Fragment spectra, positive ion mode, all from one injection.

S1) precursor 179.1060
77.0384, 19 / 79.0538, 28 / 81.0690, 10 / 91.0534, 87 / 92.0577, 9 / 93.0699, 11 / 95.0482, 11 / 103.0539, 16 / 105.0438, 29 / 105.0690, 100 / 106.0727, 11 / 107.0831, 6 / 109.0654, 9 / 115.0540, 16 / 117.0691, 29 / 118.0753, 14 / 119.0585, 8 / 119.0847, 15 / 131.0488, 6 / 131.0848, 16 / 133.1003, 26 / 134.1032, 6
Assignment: Ion formula C11H15O2+; adduct and structure open. Retention time: 191 s.
Peak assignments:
  77.0384 C6H5+
  79.0538 C6H7+
  81.0690 C6H9+ (C5H6O2 lost)
  91.0534 C7H7+ (C4H8O2 lost)
  93.0699 C7H9+ (C4H6O2 lost)
  95.0482 C6H7O+ (C5H8O lost)
  103.0539 C8H7+ (C3H8O2 lost)
  105.0690 C8H9+ (C3H6O2 lost)
  109.0654 C7H9O+ (C4H6O lost)
  115.0540 C9H7+ (C2H8O2 lost)
  117.0691 C9H9+ (C2H6O2 lost)
  119.0847 C9H11+ (C2H4O2 lost)
  131.0488 C9H7O+ (C2H8O lost)
  131.0848 C10H11+ (CH4O2 lost)
  133.1003 C10H13+ (CH2O2 lost)

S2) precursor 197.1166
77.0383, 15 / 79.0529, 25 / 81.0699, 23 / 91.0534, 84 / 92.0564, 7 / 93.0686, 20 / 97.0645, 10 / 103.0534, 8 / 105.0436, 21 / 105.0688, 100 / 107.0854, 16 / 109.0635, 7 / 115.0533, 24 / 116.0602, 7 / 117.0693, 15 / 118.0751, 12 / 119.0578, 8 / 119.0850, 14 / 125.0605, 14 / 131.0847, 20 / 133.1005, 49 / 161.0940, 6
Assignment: [M+H]+ of C11H16O3. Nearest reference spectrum Loliolide, CC1(C)CC(O)CC2(C)OC(=O)C=C12; the fit is partial, so an isomer is as likely. (Organoheterocyclic compounds / Benzofurans). Retention time: 193 s.
Peak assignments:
  77.0383 C6H5+
  79.0529 C6H7+
  81.0699 C6H9+
  91.0534 C7H7+
  93.0686 C7H9+
  103.0534 C8H7+ (C3H10O3 lost)
  105.0688 C8H9+ (C3H8O3 lost)
  107.0854 C8H11+ (C3H6O3 lost)
  109.0635 C7H9O+ (C4H8O2 lost)
  115.0533 C9H7+ (C2H10O3 lost)
  117.0693 C9H9+ (C2H8O3 lost)
  119.0850 C9H11+ (C2H6O3 lost)
  131.0847 C10H11+ (CH6O3 lost)
  133.1005 C10H13+ (CH2O2 + H2O lost)

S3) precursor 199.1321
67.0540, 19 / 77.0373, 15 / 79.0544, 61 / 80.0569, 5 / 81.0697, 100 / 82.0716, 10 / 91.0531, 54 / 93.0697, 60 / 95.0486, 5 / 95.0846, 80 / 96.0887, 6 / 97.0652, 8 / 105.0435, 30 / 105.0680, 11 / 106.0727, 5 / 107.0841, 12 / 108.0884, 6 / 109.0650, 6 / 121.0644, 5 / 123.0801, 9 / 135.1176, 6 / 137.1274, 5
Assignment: Ion formula C11H19O3+; adduct and structure open. Retention time: 204 s.
Peak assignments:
  67.0540 C5H7+
  77.0373 C6H5+
  79.0544 C6H7+
  81.0697 C6H9+
  91.0531 C7H7+
  93.0697 C7H9+
  95.0486 C6H7O+
  95.0846 C7H11+
  97.0652 C6H9O+
  107.0841 C8H11+ (C3H8O3 lost)
  109.0650 C7H9O+ (C4H10O2 lost)
  121.0644 C8H9O+ (C3H10O2 lost)
  135.1176 C10H15+ (CH2O2 + H2O lost)

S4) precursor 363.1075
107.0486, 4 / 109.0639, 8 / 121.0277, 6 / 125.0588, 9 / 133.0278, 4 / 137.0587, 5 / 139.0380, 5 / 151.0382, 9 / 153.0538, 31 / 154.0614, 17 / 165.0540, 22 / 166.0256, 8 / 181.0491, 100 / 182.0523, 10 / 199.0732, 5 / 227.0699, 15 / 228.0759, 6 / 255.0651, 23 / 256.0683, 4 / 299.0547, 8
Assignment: Ion C18H19O8+, likely [M+H]+ of C18H18O8; structure open. Retention time: 223 s.
Peak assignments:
  107.0486 C7H7O+
  109.0639 C7H9O+
  121.0277 C7H5O2+
  125.0588 C7H9O2+
  133.0278 C8H5O2+
  139.0380 C7H7O3+
  151.0382 C8H7O3+
  153.0538 C8H9O3+
  165.0540 C9H9O3+
  181.0491 C9H9O4+
  199.0732 C13H11O2+
  227.0699 C14H11O3+
  255.0651 C15H11O4+
  299.0547 C16H11O6+ (C2H8O2 lost)

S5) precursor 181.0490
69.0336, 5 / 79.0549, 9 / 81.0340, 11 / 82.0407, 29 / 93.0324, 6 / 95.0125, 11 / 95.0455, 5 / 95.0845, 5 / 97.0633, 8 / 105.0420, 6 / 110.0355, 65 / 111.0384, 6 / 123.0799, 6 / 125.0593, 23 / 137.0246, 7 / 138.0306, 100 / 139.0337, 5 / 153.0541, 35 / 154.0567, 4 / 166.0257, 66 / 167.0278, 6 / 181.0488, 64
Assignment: Ion formula C9H9O4+; adduct and structure open. Possibly an in-source product of S4. Retention time: 223 s.
Peak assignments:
  69.0336 C4H5O+
  79.0549 C6H7+
  81.0340 C5H5O+
  93.0324 C6H5O+ (C3H4O3 lost)
  95.0125 C5H3O2+ (C4H6O2 lost)
  97.0633 C6H9O+ (C3O3 lost)
  125.0593 C7H9O2+ (C2O2 lost)
  153.0541 C8H9O3+ (CO lost)
  181.0488 C9H9O4+ (precursor)

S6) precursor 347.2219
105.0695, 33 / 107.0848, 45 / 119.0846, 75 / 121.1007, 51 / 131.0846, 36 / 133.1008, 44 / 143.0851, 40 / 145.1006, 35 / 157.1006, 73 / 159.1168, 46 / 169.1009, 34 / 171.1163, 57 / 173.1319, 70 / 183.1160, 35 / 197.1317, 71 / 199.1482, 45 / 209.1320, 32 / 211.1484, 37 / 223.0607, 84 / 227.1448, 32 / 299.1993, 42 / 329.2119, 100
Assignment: Ion formula C21H31O4+; adduct and structure open. Retention time: 245 s.
Peak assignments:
  105.0695 C8H9+
  107.0848 C8H11+
  119.0846 C9H11+
  121.1007 C9H13+
  131.0846 C10H11+
  133.1008 C10H13+
  143.0851 C11H11+
  145.1006 C11H13+
  157.1006 C12H13+
  159.1168 C12H15+
  169.1009 C13H13+
  171.1163 C13H15+
  173.1319 C13H17+
  183.1160 C14H15+
  197.1317 C15H17+
  199.1482 C15H19+
  211.1484 C16H19+
  299.1993 C20H27O2+ (CH4O2 lost)
  329.2119 C21H29O3+ (H2O lost)
Structure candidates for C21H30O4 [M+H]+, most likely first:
  CC1OC(=O)C23CCC4C(CC=C5CC(O)CCC54C)C2(O)CCC13 (0.06)
  CC(C)C1=CC2CC3(C=O)C4CCC(C)C4CC2(CCO)C13C(=O)O (0.06)
  Carneic acid G, CC(=CCO)C1C(C)=CC2CC(O)CC(C)C2C1C=CC=CC(=O)O (0.03)
  Carneic acid I, CC(=CCO)C1C(C)=CC2CCC(O)C(C)C2C1C=CC=CC(=O)O (0.03)
  not listed (0.82)

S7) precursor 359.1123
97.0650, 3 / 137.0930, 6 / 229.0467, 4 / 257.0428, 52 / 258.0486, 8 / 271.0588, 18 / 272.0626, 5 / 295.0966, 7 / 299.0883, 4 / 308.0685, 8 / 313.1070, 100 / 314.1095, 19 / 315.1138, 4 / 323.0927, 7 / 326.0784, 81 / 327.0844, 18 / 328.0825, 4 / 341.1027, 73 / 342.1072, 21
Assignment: Ion C19H19O7+, likely [M+H]+ of C19H18O7; structure open. Retention time: 274 s.
Peak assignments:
  257.0428 C14H9O5+
  271.0588 C15H11O5+ (C4H8O2 lost)
  295.0966 C18H15O4+ (CH2O2 + H2O lost)
  313.1070 C18H17O5+ (CH2O2 lost)
  323.0927 C19H15O5+ (2 H2O lost)
  341.1027 C19H17O6+ (H2O lost)

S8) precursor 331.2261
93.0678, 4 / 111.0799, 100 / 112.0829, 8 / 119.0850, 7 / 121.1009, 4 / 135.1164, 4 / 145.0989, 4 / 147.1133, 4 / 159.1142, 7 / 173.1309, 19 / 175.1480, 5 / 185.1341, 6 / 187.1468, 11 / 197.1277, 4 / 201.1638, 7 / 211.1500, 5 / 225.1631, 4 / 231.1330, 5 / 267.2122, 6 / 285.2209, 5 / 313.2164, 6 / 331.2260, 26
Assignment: Ion formula C21H31O3+; adduct and structure open. Retention time: 291 s.
Peak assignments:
  111.0799 C7H11O+
  119.0850 C9H11+
  121.1009 C9H13+
  135.1164 C10H15+
  173.1309 C13H17+
  175.1480 C13H19+
  187.1468 C14H19+
  201.1638 C15H21+
  267.2122 C20H27+ (CH2O2 + H2O lost)
  285.2209 C20H29O+ (CH2O2 lost)
  313.2164 C21H29O2+ (H2O lost)
  331.2260 C21H31O3+ (precursor)

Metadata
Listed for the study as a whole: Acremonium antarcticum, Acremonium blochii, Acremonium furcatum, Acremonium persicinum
Instrument: impact HD
Preparation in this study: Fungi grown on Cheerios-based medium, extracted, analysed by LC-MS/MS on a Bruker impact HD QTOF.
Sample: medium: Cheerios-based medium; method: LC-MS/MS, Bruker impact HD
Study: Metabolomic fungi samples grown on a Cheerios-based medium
